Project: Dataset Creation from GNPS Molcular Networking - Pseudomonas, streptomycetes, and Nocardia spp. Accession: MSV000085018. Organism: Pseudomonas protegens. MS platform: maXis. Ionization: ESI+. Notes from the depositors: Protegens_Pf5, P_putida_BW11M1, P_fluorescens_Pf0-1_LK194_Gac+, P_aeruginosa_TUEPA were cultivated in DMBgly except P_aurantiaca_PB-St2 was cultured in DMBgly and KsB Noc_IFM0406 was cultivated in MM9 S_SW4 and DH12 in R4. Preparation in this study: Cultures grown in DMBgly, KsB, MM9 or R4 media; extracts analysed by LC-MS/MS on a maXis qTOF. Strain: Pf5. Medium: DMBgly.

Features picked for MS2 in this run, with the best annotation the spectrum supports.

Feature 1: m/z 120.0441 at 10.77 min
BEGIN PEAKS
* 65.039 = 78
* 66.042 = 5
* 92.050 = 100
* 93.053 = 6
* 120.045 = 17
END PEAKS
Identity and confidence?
The ion is C7H6NO+. Confidence 1.00.
Fragment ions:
120.045 = precursor
92.050 = C6H6N+
65.039 = C5H5+

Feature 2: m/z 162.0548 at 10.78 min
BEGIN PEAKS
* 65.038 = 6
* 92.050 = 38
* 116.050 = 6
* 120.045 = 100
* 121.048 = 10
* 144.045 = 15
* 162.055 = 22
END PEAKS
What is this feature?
The ion is C9H8NO2+. Confidence 1.00.
Fragment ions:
162.055 = precursor
144.045 = C9H6NO+
120.045 = C7H6NO+
116.050 = C8H6N+
92.050 = C6H6N+
65.038 = C5H5+

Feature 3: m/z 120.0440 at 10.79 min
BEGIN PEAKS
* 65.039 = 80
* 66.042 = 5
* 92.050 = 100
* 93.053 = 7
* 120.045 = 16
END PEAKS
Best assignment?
The ion is C7H6NO+. Confidence 1.00. May be an in-source fragment of 2.
Fragment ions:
120.045 = precursor
92.050 = C6H6N+
65.039 = C5H5+

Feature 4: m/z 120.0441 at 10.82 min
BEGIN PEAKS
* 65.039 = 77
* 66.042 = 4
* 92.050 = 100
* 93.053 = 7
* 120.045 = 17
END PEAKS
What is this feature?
The ion is C7H6NO+. Confidence 1.00.
Fragment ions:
120.045 = precursor
92.050 = C6H6N+
65.039 = C5H5+

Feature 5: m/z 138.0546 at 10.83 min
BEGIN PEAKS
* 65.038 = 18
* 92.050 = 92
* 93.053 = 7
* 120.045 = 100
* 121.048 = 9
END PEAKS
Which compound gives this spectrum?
The ion is C7H8NO2+. Likely class: Benzene and substituted derivatives. Confidence 1.00.
Fragment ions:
120.045 = C7H6NO+
92.050 = C6H6N+
65.038 = C5H5+

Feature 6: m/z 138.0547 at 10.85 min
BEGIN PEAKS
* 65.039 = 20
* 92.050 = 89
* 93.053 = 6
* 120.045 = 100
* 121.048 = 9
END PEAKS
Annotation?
The ion is C7H8NO2+. Likely class: Benzene and substituted derivatives. Confidence 1.00.
Fragment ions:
120.045 = C7H6NO+
92.050 = C6H6N+
65.039 = C5H5+

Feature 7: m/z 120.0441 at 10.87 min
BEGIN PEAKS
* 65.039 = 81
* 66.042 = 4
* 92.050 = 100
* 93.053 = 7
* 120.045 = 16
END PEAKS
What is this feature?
The ion is C7H6NO+. Confidence 1.00.
Fragment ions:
120.045 = precursor
92.050 = C6H6N+
65.039 = C5H5+

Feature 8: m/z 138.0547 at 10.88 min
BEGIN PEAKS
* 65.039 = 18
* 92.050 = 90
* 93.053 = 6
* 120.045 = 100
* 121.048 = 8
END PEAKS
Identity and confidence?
The ion is C7H8NO2+. Likely class: Benzene and substituted derivatives. Confidence 1.00.
Fragment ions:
120.045 = C7H6NO+
92.050 = C6H6N+
65.039 = C5H5+

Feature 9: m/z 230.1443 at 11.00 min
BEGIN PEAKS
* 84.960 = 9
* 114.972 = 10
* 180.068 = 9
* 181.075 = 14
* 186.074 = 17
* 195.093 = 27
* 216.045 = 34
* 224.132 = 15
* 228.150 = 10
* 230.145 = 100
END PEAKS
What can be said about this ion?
No confident match or formula.

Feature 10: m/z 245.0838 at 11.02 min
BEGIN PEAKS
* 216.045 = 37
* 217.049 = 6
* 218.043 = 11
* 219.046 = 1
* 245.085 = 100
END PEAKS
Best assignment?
Likely formula C14H13ClN2 ([M+H]+, ion C14H14ClN2+). Likely class: Harmala alkaloids. Confidence 0.99.
Structure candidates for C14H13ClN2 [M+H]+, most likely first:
CCCc1nccc2c1[nH]c1ccc(Cl)cc12 (in silico) 0.19
3-chloro-1-propyl-9H-pyrido[3,4-b]indole, CCCc1nc(Cl)cc2c1[nH]c1ccccc12 0.07
something else 0.74
Fragment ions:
245.085 = precursor
216.045 = C12H9ClN2+•

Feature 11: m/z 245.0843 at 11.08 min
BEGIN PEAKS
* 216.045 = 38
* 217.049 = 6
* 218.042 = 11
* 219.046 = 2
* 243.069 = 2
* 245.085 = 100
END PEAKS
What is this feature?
Likely formula C14H13ClN2 ([M+H]+, ion C14H14ClN2+). Likely class: Harmala alkaloids. Confidence 0.99.
Structure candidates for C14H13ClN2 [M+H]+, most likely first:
CCCc1nccc2c1[nH]c1ccc(Cl)cc12 (in silico) 0.19
3-chloro-1-propyl-9H-pyrido[3,4-b]indole, CCCc1nc(Cl)cc2c1[nH]c1ccccc12 0.07
something else 0.74
Fragment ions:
245.085 = precursor
216.045 = C12H9ClN2+•

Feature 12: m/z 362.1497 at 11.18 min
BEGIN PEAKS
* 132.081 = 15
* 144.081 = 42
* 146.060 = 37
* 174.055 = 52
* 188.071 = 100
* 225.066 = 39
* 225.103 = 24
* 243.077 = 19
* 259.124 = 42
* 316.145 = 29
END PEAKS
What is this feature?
Likely formula C21H19N3O3 ([M+H]+, ion C21H20N3O3+). Confidence 0.96.
Structure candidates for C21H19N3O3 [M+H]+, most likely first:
Indole-3-acetyl-L-tryptophan, O=C(Cc1c[nH]c2ccccc12)NC(Cc1c[nH]c2ccccc12)C(=O)O 0.17
O=C(CNC(Cc1c[nH]c2ccccc12)C(=O)O)c1c[nH]c2ccccc12 (in silico) 0.06
something else 0.77
Fragment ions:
316.145 = C20H18N3O+
259.124 = C18H15N2+
243.077 = C13H11N2O3+
225.103 = C14H13N2O+
225.066 = C13H9N2O2+
188.071 = C11H10NO2+
174.055 = C10H8NO2+
146.060 = C9H8NO+
144.081 = C10H10N+
132.081 = C9H10N+

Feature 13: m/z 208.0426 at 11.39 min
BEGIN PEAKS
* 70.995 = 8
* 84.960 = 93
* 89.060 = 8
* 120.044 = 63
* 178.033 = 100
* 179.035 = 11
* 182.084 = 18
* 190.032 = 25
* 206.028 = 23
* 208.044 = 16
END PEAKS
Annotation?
Likely formula C10H9NO2S ([M+H]+, ion C10H10NO2S+). Confidence 0.98.
Fragment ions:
208.044 = precursor
190.032 = C10H8NOS+
178.033 = C9H8NOS+
120.044 = C7H6NO+
70.995 = C3H3S+

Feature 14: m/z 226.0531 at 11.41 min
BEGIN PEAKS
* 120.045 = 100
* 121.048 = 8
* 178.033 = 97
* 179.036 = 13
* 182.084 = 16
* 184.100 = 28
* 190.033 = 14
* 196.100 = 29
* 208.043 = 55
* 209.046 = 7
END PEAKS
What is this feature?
Likely formula C10H11NO3S ([M+H]+, ion C10H12NO3S+). Confidence 0.91.
Structure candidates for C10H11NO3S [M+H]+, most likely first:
OCC1N=C(c2ccccc2O)SC1O (in silico) 0.05
Oc1ccccc1C1=NC(C(O)O)CS1 (in silico) 0.04
OCC1(O)CSC(c2ccccc2O)=N1 (in silico) 0.03
something else 0.88
Fragment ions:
208.043 = C10H10NO2S+
190.033 = C10H8NOS+
178.033 = C9H8NOS+
120.045 = C7H6NO+

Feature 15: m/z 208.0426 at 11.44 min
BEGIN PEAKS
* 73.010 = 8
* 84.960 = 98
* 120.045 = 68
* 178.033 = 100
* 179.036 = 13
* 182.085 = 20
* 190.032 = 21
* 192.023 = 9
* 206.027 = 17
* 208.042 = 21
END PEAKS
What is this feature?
Likely formula C10H9NO2S ([M+H]+, ion C10H10NO2S+). Confidence 0.98.
Fragment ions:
208.042 = precursor
190.032 = C10H8NOS+
178.033 = C9H8NOS+
120.045 = C7H6NO+
73.010 = C3H5S+

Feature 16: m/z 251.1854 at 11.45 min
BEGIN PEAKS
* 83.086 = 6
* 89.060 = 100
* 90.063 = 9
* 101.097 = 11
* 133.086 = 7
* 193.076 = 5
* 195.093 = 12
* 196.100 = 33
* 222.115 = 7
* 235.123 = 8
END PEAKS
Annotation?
Likely formula C12H26O5 ([M+H]+, ion C12H27O5+). Likely class: Organooxygen compounds. Confidence 0.99.
Fragment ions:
133.086 = C6H13O3+
101.097 = C6H13O+
89.060 = C4H9O2+
83.086 = C6H11+

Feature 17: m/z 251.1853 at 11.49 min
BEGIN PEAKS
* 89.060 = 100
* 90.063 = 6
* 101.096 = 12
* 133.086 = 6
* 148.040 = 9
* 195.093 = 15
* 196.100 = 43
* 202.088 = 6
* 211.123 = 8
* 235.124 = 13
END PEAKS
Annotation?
Likely formula C12H26O5 ([M+H]+, ion C12H27O5+). Likely class: Organooxygen compounds. Confidence 0.98.
Fragment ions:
133.086 = C6H13O3+
101.096 = C6H13O+
89.060 = C4H9O2+

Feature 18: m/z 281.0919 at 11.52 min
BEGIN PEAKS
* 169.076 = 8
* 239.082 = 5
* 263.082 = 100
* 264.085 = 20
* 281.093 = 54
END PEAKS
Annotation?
Likely formula C16H12N2O3 ([M+H]+, ion C16H13N2O3+). Confidence 0.99.
Fragment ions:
281.093 = precursor
263.082 = C16H11N2O2+
239.082 = C14H11N2O2+
169.076 = C11H9N2+

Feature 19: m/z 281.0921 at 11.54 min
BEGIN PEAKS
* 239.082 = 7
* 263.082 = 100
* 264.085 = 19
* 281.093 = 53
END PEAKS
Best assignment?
Likely formula C16H12N2O3 ([M+H]+, ion C16H13N2O3+). Confidence 0.99.
Fragment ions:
281.093 = precursor
263.082 = C16H11N2O2+
239.082 = C14H11N2O2+

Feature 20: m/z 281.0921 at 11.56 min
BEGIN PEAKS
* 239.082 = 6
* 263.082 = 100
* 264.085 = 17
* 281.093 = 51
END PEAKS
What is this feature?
Likely formula C16H12N2O3 ([M+H]+, ion C16H13N2O3+). Confidence 0.99.
Fragment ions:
281.093 = precursor
263.082 = C16H11N2O2+
239.082 = C14H11N2O2+

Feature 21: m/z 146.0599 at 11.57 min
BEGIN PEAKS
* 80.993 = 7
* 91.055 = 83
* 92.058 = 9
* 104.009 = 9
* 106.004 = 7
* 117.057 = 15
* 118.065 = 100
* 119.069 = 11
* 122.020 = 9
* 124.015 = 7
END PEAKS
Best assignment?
The ion is C9H8NO+. Likely class: Indoles and derivatives. Confidence 1.00.
Fragment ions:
118.065 = C8H8N+
117.057 = C8H7N+•
91.055 = C7H7+

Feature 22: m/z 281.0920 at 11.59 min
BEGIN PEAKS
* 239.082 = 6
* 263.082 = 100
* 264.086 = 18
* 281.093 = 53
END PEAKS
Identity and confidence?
Likely formula C16H12N2O3 ([M+H]+, ion C16H13N2O3+). Confidence 0.99.
Fragment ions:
281.093 = precursor
263.082 = C16H11N2O2+
239.082 = C14H11N2O2+

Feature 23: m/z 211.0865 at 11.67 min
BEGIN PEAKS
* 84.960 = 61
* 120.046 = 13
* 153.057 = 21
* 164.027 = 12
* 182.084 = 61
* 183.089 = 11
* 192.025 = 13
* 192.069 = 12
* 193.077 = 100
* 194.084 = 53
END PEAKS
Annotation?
Likely formula C13H10N2O ([M+H]+, ion C13H11N2O+). Confidence 0.99.
Fragment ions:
194.084 = C13H10N2+•
193.077 = C13H9N2+
192.069 = C13H8N2+•
182.084 = C12H10N2+•
153.057 = C11H7N+•
120.046 = C7H6NO+

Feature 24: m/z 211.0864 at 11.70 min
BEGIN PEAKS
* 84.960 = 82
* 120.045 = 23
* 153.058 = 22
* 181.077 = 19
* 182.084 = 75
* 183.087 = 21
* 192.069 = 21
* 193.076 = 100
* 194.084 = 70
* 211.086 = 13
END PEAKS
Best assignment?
Likely formula C13H10N2O ([M+H]+, ion C13H11N2O+). Confidence 0.99.
Fragment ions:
211.086 = precursor
194.084 = C13H10N2+•
193.076 = C13H9N2+
192.069 = C13H8N2+•
182.084 = C12H10N2+•
181.077 = C12H9N2+
153.058 = C11H7N+•
120.045 = C7H6NO+

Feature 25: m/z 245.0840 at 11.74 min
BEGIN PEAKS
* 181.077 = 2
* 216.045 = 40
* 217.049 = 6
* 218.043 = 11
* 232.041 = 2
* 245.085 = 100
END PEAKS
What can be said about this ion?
Likely formula C14H13ClN2 ([M+H]+, ion C14H14ClN2+). Likely class: Harmala alkaloids. Confidence 0.99.
Structure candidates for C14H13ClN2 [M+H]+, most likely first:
CCCc1nccc2c1[nH]c1ccc(Cl)cc12 (in silico) 0.19
3-chloro-1-propyl-9H-pyrido[3,4-b]indole, CCCc1nc(Cl)cc2c1[nH]c1ccccc12 0.07
something else 0.74
Fragment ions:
245.085 = precursor
216.045 = C12H9ClN2+•
181.077 = C12H9N2+

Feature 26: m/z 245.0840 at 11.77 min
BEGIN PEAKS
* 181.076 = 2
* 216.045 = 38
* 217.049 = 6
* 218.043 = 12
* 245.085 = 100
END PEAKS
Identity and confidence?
Likely formula C14H13ClN2 ([M+H]+, ion C14H14ClN2+). Likely class: Harmala alkaloids. Confidence 0.99.
Structure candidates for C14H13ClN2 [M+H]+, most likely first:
CCCc1nccc2c1[nH]c1ccc(Cl)cc12 (in silico) 0.19
3-chloro-1-propyl-9H-pyrido[3,4-b]indole, CCCc1nc(Cl)cc2c1[nH]c1ccccc12 0.07
something else 0.74
Fragment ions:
245.085 = precursor
216.045 = C12H9ClN2+•
181.076 = C12H9N2+

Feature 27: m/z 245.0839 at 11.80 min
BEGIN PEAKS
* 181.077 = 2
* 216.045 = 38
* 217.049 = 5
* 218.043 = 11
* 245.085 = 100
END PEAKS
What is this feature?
Likely formula C14H13ClN2 ([M+H]+, ion C14H14ClN2+). Likely class: Harmala alkaloids. Confidence 0.99.
Structure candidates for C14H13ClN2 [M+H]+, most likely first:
CCCc1nccc2c1[nH]c1ccc(Cl)cc12 (in silico) 0.19
3-chloro-1-propyl-9H-pyrido[3,4-b]indole, CCCc1nc(Cl)cc2c1[nH]c1ccccc12 0.07
something else 0.74
Fragment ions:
245.085 = precursor
216.045 = C12H9ClN2+•
181.077 = C12H9N2+

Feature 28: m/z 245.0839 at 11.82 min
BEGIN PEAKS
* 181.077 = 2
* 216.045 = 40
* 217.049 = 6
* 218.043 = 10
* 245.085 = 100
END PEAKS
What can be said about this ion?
Likely formula C14H13ClN2 ([M+H]+, ion C14H14ClN2+). Likely class: Harmala alkaloids. Confidence 0.99.
Structure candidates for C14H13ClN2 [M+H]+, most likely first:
CCCc1nccc2c1[nH]c1ccc(Cl)cc12 (in silico) 0.19
3-chloro-1-propyl-9H-pyrido[3,4-b]indole, CCCc1nc(Cl)cc2c1[nH]c1ccccc12 0.07
something else 0.74
Fragment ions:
245.085 = precursor
216.045 = C12H9ClN2+•
181.077 = C12H9N2+

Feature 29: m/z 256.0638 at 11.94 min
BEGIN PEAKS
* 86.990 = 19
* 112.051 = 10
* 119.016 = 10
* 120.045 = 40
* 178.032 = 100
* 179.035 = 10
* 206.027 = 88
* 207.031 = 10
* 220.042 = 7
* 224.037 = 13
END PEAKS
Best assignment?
Likely formula C11H13NO4S ([M+H]+, ion C11H14NO4S+). Confidence 0.95.
Fragment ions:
224.037 = C10H10NO3S+
220.042 = C11H10NO2S+
206.027 = C10H8NO2S+
178.032 = C9H8NOS+
120.045 = C7H6NO+
119.016 = C4H7O2S+
86.990 = C3H3OS+

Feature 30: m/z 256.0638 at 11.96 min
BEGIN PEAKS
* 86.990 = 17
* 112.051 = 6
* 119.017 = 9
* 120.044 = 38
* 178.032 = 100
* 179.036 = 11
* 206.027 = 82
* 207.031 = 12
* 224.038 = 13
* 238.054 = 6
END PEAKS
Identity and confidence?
Likely formula C11H13NO4S ([M+H]+, ion C11H14NO4S+). Confidence 0.96.
Fragment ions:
238.054 = C11H12NO3S+
224.038 = C10H10NO3S+
206.027 = C10H8NO2S+
178.032 = C9H8NOS+
120.044 = C7H6NO+
119.017 = C4H7O2S+
86.990 = C3H3OS+
